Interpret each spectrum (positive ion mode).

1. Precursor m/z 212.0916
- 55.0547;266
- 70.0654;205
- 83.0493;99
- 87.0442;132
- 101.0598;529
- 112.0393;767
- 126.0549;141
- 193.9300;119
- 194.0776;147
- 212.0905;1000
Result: Ion C10H14NO4+, likely [M+H]+ of C10H13NO4; structure open. Estimated probability 0.87. Eluted at 25 s.
Peak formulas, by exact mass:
  55.0547 = C4H7+
  70.0654 = C4H8N+
  83.0493 = C5H7O+
  87.0442 = C4H7O2+
  101.0598 = C5H9O2+
  112.0393 = C5H6NO2+
  126.0549 = C6H8NO2+ loss of C4H6O2
  212.0905 = C10H14NO4+ precursor

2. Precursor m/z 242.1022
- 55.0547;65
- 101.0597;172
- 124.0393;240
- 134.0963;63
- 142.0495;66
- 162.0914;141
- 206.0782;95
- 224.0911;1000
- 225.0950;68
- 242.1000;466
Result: Ion C11H16NO5+, likely [M+H]+ of C11H15NO5; structure open. Estimated probability 0.95. Eluted at 24 s.
Peak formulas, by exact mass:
  55.0547 = C4H7+
  101.0597 = C5H9O2+
  124.0393 = C6H6NO2+
  134.0963 = C9H12N+
  142.0495 = C6H8NO3+
  162.0914 = C10H12NO+ loss of CH4O4
  224.0911 = C11H14NO4+ loss of H2O
  242.1000 = C11H16NO5+ precursor

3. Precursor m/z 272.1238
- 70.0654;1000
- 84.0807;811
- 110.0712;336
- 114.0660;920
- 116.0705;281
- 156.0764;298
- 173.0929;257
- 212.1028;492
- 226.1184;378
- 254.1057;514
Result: No annotation. Eluted at 22 s.

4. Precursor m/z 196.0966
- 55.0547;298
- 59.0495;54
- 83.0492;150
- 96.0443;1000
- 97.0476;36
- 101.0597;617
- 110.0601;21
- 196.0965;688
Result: Composition C10H14NO3+; not identified further. Estimated probability 0.99. Eluted at 22 s.
Peak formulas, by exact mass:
  55.0547 = C4H7+
  59.0495 = C3H7O+
  83.0492 = C5H7O+
  96.0443 = C5H6NO+
  101.0597 = C5H9O2+ loss of C5H5NO
  196.0965 = C10H14NO3+ precursor

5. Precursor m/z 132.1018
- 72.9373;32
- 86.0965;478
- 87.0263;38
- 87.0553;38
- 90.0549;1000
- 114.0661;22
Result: Ion C6H14NO2+, likely [M+H]+ of C6H13NO2; structure open. Likely class: Carboxylic acids and derivatives. Estimated probability 0.98. Eluted at 22 s.
Structure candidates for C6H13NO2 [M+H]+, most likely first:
  2-(propan-2-ylamino)propanoic acid, CC(C)NC(C)C(=O)O: 0.05
  Leucine, CC(C)CC(N)C(=O)O: 0.05
  none of these: 0.90
Peak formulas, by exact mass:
  86.0965 = C5H12N+ loss of CH2O2
  90.0549 = C3H8NO2+ loss of C3H6

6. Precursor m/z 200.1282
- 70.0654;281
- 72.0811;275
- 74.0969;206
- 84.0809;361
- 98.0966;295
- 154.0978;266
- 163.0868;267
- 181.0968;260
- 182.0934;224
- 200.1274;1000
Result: Composition C10H18NO3+; not identified further. Estimated probability 0.99. Eluted at 25 s.
Peak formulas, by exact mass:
  70.0654 = C4H8N+
  72.0811 = C4H10N+
  74.0969 = C4H12N+
  84.0809 = C5H10N+
  98.0966 = C6H12N+
  182.0934 = C10H14O3+•
  200.1274 = C10H18NO3+ precursor

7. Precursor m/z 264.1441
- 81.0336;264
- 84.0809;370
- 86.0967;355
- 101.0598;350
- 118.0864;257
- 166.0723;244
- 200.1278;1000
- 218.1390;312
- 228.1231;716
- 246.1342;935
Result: Ion C11H22NO6+, likely [M+H]+ of C11H21NO6; structure open. Likely class: Carboxylic acids and derivatives. Estimated probability 0.94. Eluted at 23 s.
Structure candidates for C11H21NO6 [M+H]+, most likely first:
  CC(C)C(NCC(=O)C(O)C(O)C(C)O)C(=O)O (in silico): 0.12
  CC(C)C(NCC1(O)OC(C)C(O)C1O)C(=O)O (in silico): 0.03
  none of these: 0.85
Peak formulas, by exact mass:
  81.0336 = C5H5O+
  84.0809 = C5H10N+
  86.0967 = C5H12N+
  101.0598 = C5H9O2+
  118.0864 = C5H12NO2+
  200.1278 = C10H18NO3+ loss of CH2O2 + H2O
  218.1390 = C10H20NO4+ loss of CH2O2
  228.1231 = C11H18NO4+ loss of 2 H2O
  246.1342 = C11H20NO5+ loss of H2O

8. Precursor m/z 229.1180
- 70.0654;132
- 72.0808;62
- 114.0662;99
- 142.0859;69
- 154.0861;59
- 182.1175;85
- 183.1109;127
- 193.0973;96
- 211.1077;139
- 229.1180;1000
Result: Composition C10H17N2O4+; not identified further. Estimated probability 0.99. Eluted at 24 s.
Peak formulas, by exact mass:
  70.0654 = C4H8N+
  72.0808 = C4H10N+
  142.0859 = C7H12NO2+ loss of C3H5NO2
  154.0861 = C8H12NO2+ loss of C2H5NO2
  193.0973 = C10H13N2O2+ loss of 2 H2O
  211.1077 = C10H15N2O3+ loss of H2O
  229.1180 = C10H17N2O4+ precursor

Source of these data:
Sample origin: Rattus norvegicus
Mass spectrometer: Q Exactive
Extract: 50% MeOH
Setting: site MI
Material: cecum
Method: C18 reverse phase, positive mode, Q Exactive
Title: CMI - SEED - Cecum Metabolomics
